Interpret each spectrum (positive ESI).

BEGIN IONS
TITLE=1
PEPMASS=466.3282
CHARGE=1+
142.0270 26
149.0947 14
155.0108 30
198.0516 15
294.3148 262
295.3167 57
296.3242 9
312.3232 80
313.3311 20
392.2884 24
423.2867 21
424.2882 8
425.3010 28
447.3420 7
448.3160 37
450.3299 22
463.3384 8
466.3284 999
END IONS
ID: C23H49NO6P+; most likely C23H48NO6P as [M+H]+. No structure assigned. Estimated probability 0.95. Observed at 8.6 min.
Peak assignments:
  466.3284: C23H49NO6P+ precursor
  448.3160: C23H47NO5P+ (H2O lost)
  425.3010: C21H46O6P+ (C2H3N lost)
  423.2867: C21H44O6P+ (C2H5N lost)
  392.2884: C20H43NO4P+ (C3H6O2 lost)
  312.3232: C20H42NO+ (C3H7O5P lost)
  294.3148: C20H40N+ (C3H9O6P lost)
  198.0516: C5H13NO5P+
  149.0947: C10H13O+
Chance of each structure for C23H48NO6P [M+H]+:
  CCCCCCCCC=CCCCCCCCCNCCOP(=O)(O)OCC(O)CO (in silico), p=0.09
  something else, p=0.91

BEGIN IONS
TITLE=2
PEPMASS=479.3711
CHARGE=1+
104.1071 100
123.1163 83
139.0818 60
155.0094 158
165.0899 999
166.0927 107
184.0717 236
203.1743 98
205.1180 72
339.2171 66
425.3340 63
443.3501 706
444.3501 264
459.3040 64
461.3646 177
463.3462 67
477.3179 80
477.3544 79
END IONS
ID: Composition C29H51O5+; not identified further. Estimated probability 0.93. Observed at 8.6 min.
Peak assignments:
  461.3646: C29H49O4+ (H2O lost)
  443.3501: C29H47O3+ (2 H2O lost)
  339.2171: C19H31O5+ (C10H20 lost)
  165.0899: C10H13O2+
  123.1163: C9H15+

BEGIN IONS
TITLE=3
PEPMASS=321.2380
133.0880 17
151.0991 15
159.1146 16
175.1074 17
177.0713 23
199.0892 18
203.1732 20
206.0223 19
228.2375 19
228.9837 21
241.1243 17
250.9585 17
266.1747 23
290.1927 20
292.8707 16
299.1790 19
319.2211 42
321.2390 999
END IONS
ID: No confident match or formula. Observed at 8.7 min.

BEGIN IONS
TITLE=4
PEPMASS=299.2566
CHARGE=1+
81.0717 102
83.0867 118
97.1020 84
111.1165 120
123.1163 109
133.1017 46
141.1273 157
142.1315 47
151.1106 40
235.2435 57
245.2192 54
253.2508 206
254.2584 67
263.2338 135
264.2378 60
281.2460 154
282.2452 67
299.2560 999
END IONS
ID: Composition C18H35O3+; not identified further. Estimated probability 1.00. Observed at 8.7 min.
Peak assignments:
  299.2560: C18H35O3+ precursor
  281.2460: C18H33O2+ (H2O lost)
  263.2338: C18H31O+ (2 H2O lost)
  253.2508: C17H33O+ (CH2O2 lost)
  235.2435: C17H31+ (CH2O2 + H2O lost)
  151.1106: C10H15O+ (C8H20O2 lost)
  141.1273: C9H17O+ (C9H18O2 lost)
  133.1017: C10H13+ (C8H22O3 lost)
  123.1163: C9H15+ (C9H20O3 lost)
  111.1165: C8H15+ (C10H20O3 lost)
  97.1020: C7H13+
  83.0867: C6H11+

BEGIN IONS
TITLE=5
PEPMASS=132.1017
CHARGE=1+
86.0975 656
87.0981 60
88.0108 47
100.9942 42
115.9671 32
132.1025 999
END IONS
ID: C6H14NO2+; most likely C6H13NO2 as [M+H]+. No structure assigned. Estimated probability 0.98. Observed at 8.7 min.
Peak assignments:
  132.1025: C6H14NO2+ precursor
  86.0975: C5H12N+ (CH2O2 lost)
Chance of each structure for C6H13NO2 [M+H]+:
  Leucine, CC(C)CC(N)C(=O)O, p=0.30
  something else, p=0.70

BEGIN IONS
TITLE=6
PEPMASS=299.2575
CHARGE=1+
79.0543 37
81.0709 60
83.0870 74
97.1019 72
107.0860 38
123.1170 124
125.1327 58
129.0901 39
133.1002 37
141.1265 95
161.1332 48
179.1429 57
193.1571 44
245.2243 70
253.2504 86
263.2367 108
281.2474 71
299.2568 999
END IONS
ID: Composition C18H35O3+; not identified further. Estimated probability 1.00. Observed at 8.7 min.
Peak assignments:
  299.2568: C18H35O3+ precursor
  281.2474: C18H33O2+ (H2O lost)
  263.2367: C18H31O+ (2 H2O lost)
  253.2504: C17H33O+ (CH2O2 lost)
  245.2243: C18H29+ (3 H2O lost)
  161.1332: C12H17+ (C6H18O3 lost)
  141.1265: C9H17O+ (C9H18O2 lost)
  133.1002: C10H13+ (C8H22O3 lost)
  129.0901: C7H13O2+ (C11H22O lost)
  125.1327: C9H17+ (C9H18O3 lost)
  123.1170: C9H15+ (C9H20O3 lost)
  107.0860: C8H11+ (C10H24O3 lost)
  97.1019: C7H13+
  81.0709: C6H9+
  79.0543: C6H7+

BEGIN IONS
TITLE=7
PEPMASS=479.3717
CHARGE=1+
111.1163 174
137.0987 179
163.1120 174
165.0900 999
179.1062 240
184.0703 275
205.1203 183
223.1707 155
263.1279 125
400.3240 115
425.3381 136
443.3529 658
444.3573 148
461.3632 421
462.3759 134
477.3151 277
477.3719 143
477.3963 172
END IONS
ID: Composition C29H51O5+; not identified further. Estimated probability 0.91. Observed at 8.7 min.
Peak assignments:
  461.3632: C29H49O4+ (H2O lost)
  443.3529: C29H47O3+ (2 H2O lost)
  425.3381: C29H45O2+ (3 H2O lost)
  263.1279: C15H19O4+
  223.1707: C14H23O2+
  205.1203: C13H17O2+
  179.1062: C11H15O2+
  165.0900: C10H13O2+
  163.1120: C11H15O+
  111.1163: C8H15+

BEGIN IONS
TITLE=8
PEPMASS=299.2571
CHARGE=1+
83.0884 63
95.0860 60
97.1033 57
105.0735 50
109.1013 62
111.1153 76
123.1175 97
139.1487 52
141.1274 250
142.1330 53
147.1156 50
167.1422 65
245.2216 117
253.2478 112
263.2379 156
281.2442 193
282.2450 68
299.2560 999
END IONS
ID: Composition C18H35O3+; not identified further. Estimated probability 1.00. Observed at 8.7 min.
Peak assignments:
  299.2560: C18H35O3+ precursor
  281.2442: C18H33O2+ (H2O lost)
  263.2379: C18H31O+ (2 H2O lost)
  167.1422: C11H19O+ (C7H16O2 lost)
  147.1156: C11H15+ (C7H20O3 lost)
  141.1274: C9H17O+ (C9H18O2 lost)
  139.1487: C10H19+ (C8H16O3 lost)
  123.1175: C9H15+ (C9H20O3 lost)
  111.1153: C8H15+ (C10H20O3 lost)
  109.1013: C8H13+ (C10H22O3 lost)
  95.0860: C7H11+

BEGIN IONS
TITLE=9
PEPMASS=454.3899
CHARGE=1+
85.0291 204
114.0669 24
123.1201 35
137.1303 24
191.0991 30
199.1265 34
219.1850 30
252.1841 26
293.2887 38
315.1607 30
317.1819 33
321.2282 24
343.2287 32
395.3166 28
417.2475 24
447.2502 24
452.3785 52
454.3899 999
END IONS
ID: acylcarnitine; CAR 20:1; C27H51NO4; [M+H]+. Observed at 9.0 min.
Peak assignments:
  454.3899: C27H52NO4+ precursor
  395.3166: C24H43O4+ (C3H9N lost)
  85.0291: C4H5O2+

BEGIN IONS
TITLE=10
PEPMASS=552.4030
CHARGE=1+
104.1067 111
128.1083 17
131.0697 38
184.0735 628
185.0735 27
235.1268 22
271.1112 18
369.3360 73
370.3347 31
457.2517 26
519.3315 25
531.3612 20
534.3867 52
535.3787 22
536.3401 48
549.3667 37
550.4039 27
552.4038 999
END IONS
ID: Lipid: LPC 20:0 (C28H58NO7P, [M+H]+). Observed at 9.3 min.
Peak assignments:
  552.4038: C28H59NO7P+ precursor
  534.3867: C28H57NO6P+ (H2O lost)
  369.3360: C23H45O3+ (C5H14NO4P lost)
  131.0697: C6H11O3+
  104.1067: C5H14NO+

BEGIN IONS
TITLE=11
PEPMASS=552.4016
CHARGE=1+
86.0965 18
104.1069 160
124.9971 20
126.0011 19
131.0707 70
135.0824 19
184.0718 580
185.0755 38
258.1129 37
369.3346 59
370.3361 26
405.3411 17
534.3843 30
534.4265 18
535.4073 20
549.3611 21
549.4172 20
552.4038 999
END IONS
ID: LPC 20:0, C28H58NO7P, [M+H]+; lysophosphatidylcholine by its class-specific fragments. Observed at 9.3 min.
Peak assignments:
  552.4038: C28H59NO7P+ precursor
  369.3346: C23H45O3+ (C5H14NO4P lost)
  184.0718: C5H15NO4P+
  131.0707: C6H11O3+
  104.1069: C5H14NO+

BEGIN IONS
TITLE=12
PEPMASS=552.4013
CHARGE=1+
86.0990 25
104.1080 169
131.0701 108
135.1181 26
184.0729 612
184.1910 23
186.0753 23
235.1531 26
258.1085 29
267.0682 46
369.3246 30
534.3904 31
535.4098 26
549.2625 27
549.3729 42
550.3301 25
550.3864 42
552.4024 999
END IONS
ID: [M+H]+ of LPC 20:0, C28H58NO7P (rule-based lipid annotation). Observed at 9.4 min.
Peak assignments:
  552.4024: C28H59NO7P+ precursor
  534.3904: C28H57NO6P+ (H2O lost)
  258.1085: C8H21NO6P+
  184.0729: C5H15NO4P+
  135.1181: C10H15+
  131.0701: C6H11O3+
  104.1080: C5H14NO+

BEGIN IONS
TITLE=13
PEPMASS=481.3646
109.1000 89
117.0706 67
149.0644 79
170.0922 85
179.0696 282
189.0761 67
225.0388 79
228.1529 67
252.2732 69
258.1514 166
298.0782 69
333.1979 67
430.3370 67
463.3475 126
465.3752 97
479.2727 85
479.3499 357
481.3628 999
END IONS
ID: Unassigned. Observed at 9.4 min.

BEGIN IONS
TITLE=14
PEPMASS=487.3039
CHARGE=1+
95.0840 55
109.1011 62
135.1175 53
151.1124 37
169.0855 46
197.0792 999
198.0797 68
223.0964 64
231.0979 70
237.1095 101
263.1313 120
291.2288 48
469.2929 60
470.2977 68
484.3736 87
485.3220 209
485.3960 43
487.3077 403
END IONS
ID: Composition C29H43O6+; not identified further. Estimated probability 0.94. Observed at 9.6 min.
Peak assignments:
  487.3077: C29H43O6+ precursor
  469.2929: C29H41O5+ (H2O lost)
  291.2288: C19H31O2+ (C10H12O4 lost)
  237.1095: C13H17O4+
  223.0964: C12H15O4+
  197.0792: C10H13O4+
  169.0855: C9H13O3+
  135.1175: C10H15+
  109.1011: C8H13+
  95.0840: C7H11+

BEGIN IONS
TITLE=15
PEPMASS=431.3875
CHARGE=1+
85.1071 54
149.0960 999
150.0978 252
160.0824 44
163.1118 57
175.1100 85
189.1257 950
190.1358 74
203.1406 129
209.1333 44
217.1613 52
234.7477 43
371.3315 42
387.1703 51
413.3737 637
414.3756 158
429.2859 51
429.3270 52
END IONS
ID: Ion formula probably C29H51O2+. Estimated probability 0.68. Observed at 9.6 min.
Peak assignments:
  413.3737: C29H49O+ (H2O lost)
  371.3315: C26H43O+ (C3H8O lost)
  203.1406: C14H19O+
  189.1257: C13H17O+
  175.1100: C12H15O+
  163.1118: C11H15O+
  149.0960: C10H13O+

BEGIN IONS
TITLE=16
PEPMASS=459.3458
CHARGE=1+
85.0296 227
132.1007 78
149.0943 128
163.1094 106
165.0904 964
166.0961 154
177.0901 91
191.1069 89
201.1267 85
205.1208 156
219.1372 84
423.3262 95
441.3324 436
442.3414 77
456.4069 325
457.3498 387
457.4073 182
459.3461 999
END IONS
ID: Composition C29H47O4+; not identified further. Estimated probability 0.92. Observed at 9.8 min.
Peak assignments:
  459.3461: C29H47O4+ precursor
  441.3324: C29H45O3+ (H2O lost)
  423.3262: C29H43O2+ (2 H2O lost)
  219.1372: C14H19O2+
  205.1208: C13H17O2+
  201.1267: C14H17O+
  191.1069: C12H15O2+
  177.0901: C11H13O2+
  165.0904: C10H13O2+
  149.0943: C10H13O+
  85.0296: C4H5O2+

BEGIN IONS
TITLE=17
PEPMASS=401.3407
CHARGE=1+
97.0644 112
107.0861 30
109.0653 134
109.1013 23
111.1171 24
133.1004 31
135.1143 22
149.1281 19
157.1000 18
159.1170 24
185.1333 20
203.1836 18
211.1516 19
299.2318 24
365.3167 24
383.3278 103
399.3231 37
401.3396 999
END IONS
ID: C27H45O2+; most likely C27H44O2 as [M+H]+. No structure assigned. Estimated probability 0.98. Observed at 9.8 min.
Peak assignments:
  401.3396: C27H45O2+ precursor
  383.3278: C27H43O+ (H2O lost)
  365.3167: C27H41+ (2 H2O lost)
  185.1333: C14H17+
  159.1170: C12H15+
  157.1000: C12H13+
  133.1004: C10H13+
  111.1171: C8H15+
  109.1013: C8H13+
  109.0653: C7H9O+
  107.0861: C8H11+
  97.0644: C6H9O+
Chance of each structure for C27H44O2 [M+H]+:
  CC(C)CC(O)CC(C)C1CCC2C3CCC4=CC(=O)CCC4(C)C3CCC12C, p=0.07
  3-oxocholest-4-en-26-ol, CC(CO)CCCC(C)C1CCC2C3CCC4=CC(=O)CCC4(C)C3CCC12C, p=0.04
  something else, p=0.89

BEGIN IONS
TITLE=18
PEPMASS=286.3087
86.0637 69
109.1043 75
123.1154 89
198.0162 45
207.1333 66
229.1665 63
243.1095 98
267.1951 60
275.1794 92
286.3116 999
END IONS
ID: No annotation. Observed at 9.9 min.

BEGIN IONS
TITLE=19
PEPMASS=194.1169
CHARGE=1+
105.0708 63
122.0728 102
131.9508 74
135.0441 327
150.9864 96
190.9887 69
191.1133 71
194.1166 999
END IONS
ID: Composition C11H16NO2+; not identified further. Estimated probability 0.92. Observed at 10.0 min.
Peak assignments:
  194.1166: C11H16NO2+ precursor
  135.0441: C8H7O2+ (C3H9N lost)
  105.0708: C8H9+ (C3H7NO2 lost)

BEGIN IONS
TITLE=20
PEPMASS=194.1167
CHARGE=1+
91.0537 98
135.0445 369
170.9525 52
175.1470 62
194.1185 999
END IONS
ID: Composition C11H16NO2+; not identified further. Estimated probability 0.98. Observed at 10.0 min.
Peak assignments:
  194.1185: C11H16NO2+ precursor
  135.0445: C8H7O2+ (C3H9N lost)
  91.0537: C7H7+ (C4H9NO2 lost)

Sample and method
Source: Mus musculus
Mass spectrometer: maXis
Preparation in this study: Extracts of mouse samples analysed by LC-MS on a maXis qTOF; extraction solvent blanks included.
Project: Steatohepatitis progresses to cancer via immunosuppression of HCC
